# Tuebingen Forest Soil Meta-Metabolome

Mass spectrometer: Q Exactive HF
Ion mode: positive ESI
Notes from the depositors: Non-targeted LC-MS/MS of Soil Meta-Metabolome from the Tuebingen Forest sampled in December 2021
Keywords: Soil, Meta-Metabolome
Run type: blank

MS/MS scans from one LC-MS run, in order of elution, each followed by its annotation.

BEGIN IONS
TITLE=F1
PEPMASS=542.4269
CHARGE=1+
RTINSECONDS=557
57.071 298 C4H9+
71.086 214 C5H11+
73.065 78 C4H9O+
74.097 212
85.102 177 C6H13+
87.045 59 C4H7O2+
89.060 999 C4H9O2+
133.086 366 C6H13O3+
177.112 99 C8H17O4+
441.762 39
END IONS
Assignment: Composition C27H60NO9+; not identified further. Class: Organooxygen compounds.

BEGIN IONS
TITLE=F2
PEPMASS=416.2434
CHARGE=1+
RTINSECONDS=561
57.071 256 C4H9+
71.086 320 C5H11+
74.097 999 C4H12N+
83.086 52 C6H11+
85.102 163 C6H13+
103.860 41
149.023 270 C8H5O3+
263.058 45
END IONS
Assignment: The ion is best explained as C24H34NO5+.

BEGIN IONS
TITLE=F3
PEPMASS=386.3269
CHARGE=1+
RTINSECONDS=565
57.070 105 C4H9+
74.097 999 C4H12N+
89.060 73
218.879 213
END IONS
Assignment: Composition C22H44NO4+; not identified further.
